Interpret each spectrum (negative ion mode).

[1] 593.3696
593.370 ... 100 <C33H53O9- (precursor)>
279.233 ... 48 <C18H31O2->
151.113 ... 18 <C10H15O->
169.124 ... 17 <C10H17O2->
213.114 ... 5 <C11H17O4->
549.382 ... 3 <C32H53O7- (CO2 lost)>
287.150 ... 3 <C14H23O6->
Best formula C33H54O9 as [M-H]-; not identified further.

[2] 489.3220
489.323 ... 100 <C29H45O6- (precursor)>
339.269 ... 60 <C24H35O- (C5H10O5 lost)>
341.248 ... 18 <C23H33O2- (C6H12O4 lost)>
75.009 ... 13 <C2H3O3->
377.284 ... 10
395.296 ... 10 <C27H39O2- (C2H6O4 lost)>
471.312 ... 8 <C29H43O5- (H2O lost)>
Ion formula C29H45O6-; adduct and structure open. Estimated probability 1.00.

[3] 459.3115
459.312 ... 100 <C28H43O5- (precursor)>
331.228 ... 22 <C21H31O3- (C7H12O2 lost)>
371.332 ... 17 <C26H43O- (C2O4 lost)>
287.238 ... 13 <C20H31O- (C8H12O4 lost)>
415.323 ... 11 <C27H43O3- (CO2 lost)>
397.310 ... 11 <C27H41O2- (CH2O3 lost)>
341.284 ... 5 <C24H37O- (C4H6O4 lost)>
C28H43O5-; most likely C28H44O5 as [M-H]-. No structure assigned. Estimated probability 0.97.

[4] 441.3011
397.312 ... 100 <C27H41O2- (CO2 lost)>
87.009 ... 42 <C3H3O3->
353.321 ... 23 <C26H41- (C2O4 lost)>
85.029 ... 22 <C4H5O2->
C28H41O4-; most likely C28H42O4 as [M-H]-. No structure assigned. Estimated probability 0.90.

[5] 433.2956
433.296 ... 100 <C26H41O5- (precursor)>
371.296 ... 20 <C25H39O2- (CH2O3 lost)>
152.996 ... 11
343.302 ... 3 <C24H39O- (C2H2O4 lost)>
353.285 ... 3 <C25H37O- (CH4O4 lost)>
78.959 ... 2
389.305 ... 1 <C25H41O3- (CO2 lost)>
Ion formula C26H41O5-; adduct and structure open. This ion alone may not settle the call. Estimated probability 0.93.

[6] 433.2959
433.296 ... 100 <C26H41O5- (precursor)>
371.296 ... 19 <C25H39O2- (CH2O3 lost)>
152.996 ... 8
343.302 ... 4 <C24H39O- (C2H2O4 lost)>
353.285 ... 3 <C25H37O- (CH4O4 lost)>
78.959 ... 2
Ion formula C26H41O5-; adduct and structure open. This ion alone may not settle the call. Estimated probability 0.95.

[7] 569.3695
569.370 ... 100 <C31H53O9- (precursor)>
255.233 ... 75 <C16H31O2->
169.124 ... 35 <C10H17O2->
151.113 ... 29 <C10H15O->
213.114 ... 7 <C11H17O4->
97.066 ... 7 <C6H9O->
525.380 ... 6 <C30H53O7- (CO2 lost)>
287.149 ... 6 <C14H23O6->
Ion formula C31H53O9-; adduct and structure open. Estimated probability 0.94.

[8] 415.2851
415.285 ... 100 <C26H39O4- (precursor)>
343.301 ... 29 <C24H39O- (C2O3 lost)>
279.233 ... 8 <C18H31O2- (C8H8O2 lost)>
75.009 ... 4 <C2H3O3->
359.296 ... 4 <C24H39O2- (C2O2 lost)>
C26H39O4-; most likely C26H40O4 as [M-H]-. No structure assigned. Estimated probability 0.98.

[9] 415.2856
415.286 ... 100 <C26H39O4- (precursor)>
343.301 ... 29 <C24H39O- (C2O3 lost)>
279.233 ... 7 <C18H31O2- (C8H8O2 lost)>
75.009 ... 5 <C2H3O3->
359.296 ... 4 <C24H39O2- (C2O2 lost)>
C26H39O4-; most likely C26H40O4 as [M-H]-. No structure assigned. Estimated probability 0.98.

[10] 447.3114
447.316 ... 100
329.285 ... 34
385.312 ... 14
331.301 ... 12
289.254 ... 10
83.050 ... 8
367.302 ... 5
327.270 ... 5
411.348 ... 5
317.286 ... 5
No annotation.

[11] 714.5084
279.233 ... 100 <C18H31O2->
714.508 ... 83 <C39H73NO8P- (precursor)>
255.233 ... 36 <C16H31O2->
452.279 ... 5 <C21H43NO7P->
Level 3: PE 16:0_18:2 | C39H74NO8P | [M-H]-. Chain lengths come from the fragments; sn-positions and double-bond positions are open.

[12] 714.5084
279.233 ... 100 <C18H31O2->
714.508 ... 74 <C39H73NO8P- (precursor)>
255.233 ... 36 <C16H31O2->
452.278 ... 4 <C21H43NO7P->
[M-H]- of PE 16:0_18:2, C39H74NO8P (rule-based lipid annotation).

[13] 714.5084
279.233 ... 100 <C18H31O2->
714.508 ... 87 <C39H73NO8P- (precursor)>
255.233 ... 35 <C16H31O2->
452.278 ... 5 <C21H43NO7P->
Level 3: PE 16:0_18:2 | C39H74NO8P | [M-H]-. Chain lengths come from the fragments; sn-positions and double-bond positions are open.

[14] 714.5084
279.233 ... 100 <C18H31O2->
714.503 ... 83 <C39H73NO8P- (precursor)>
255.233 ... 36 <C16H31O2->
280.236 ... 11
phosphatidylethanolamine; PE 16:0_18:2; C39H74NO8P; [M-H]-. Double-bond positions are not determined.

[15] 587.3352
587.336 ... 100 <C30H52O9P- (precursor)>
279.233 ... 49 <C18H31O2->
171.103 ... 34 <C9H15O3->
152.996 ... 31 <C3H6O5P->
78.959 ... 22 <O3P->
415.226 ... 22 <C21H36O6P- (C9H16O3 lost)>
307.095 ... 16 <C12H20O7P->
Ion formula C30H52O9P-; adduct and structure open. Class: Glycerophospholipids. Estimated probability 1.00.

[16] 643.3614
643.362 ... 100 <C33H56O10P- (precursor)>
78.959 ... 92 <O3P->
279.233 ... 18 <C18H31O2->
96.970 ... 13 <H2O4P->
152.996 ... 12 <C3H6O5P->
183.139 ... 10 <C11H19O2->
363.121 ... 6 <C15H24O8P->
C33H56O10P-; most likely C33H57O10P as [M-H]-. No structure assigned. Class: Glycerophospholipids. Estimated probability 0.94.

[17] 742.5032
279.233 ... 100 <C18H31O2->
742.504 ... 67 <C40H73NO9P- (precursor)>
255.233 ... 40 <C16H31O2->
78.959 ... 34 <O3P->
152.996 ... 10 <C3H6O5P->
480.273 ... 5 <C22H43NO8P->
281.249 ... 4 <C18H33O2->
C40H73NO9P-; most likely C40H74NO9P as [M-H]-. No structure assigned. Class: Glycerophospholipids. Estimated probability 0.79.
Ranked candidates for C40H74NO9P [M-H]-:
0.16 CCCCCC=CCC=CCCCCCCCC(=O)OC(COC(=O)CCCCCCCCCCCCCCC)COP(=O)(O)OCCNC=O (in silico)
0.84 none of these

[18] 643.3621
643.362 ... 100 <C33H56O10P- (precursor)>
78.959 ... 89 <O3P->
183.139 ... 15 <C11H19O2->
96.970 ... 12 <H2O4P->
152.996 ... 11 <C3H6O5P->
279.233 ... 9 <C18H31O2->
363.122 ... 9 <C15H24O8P->
165.129 ... 5 <C11H17O->
C33H56O10P-; most likely C33H57O10P as [M-H]-. No structure assigned. Class: Glycerophospholipids. Estimated probability 0.94.
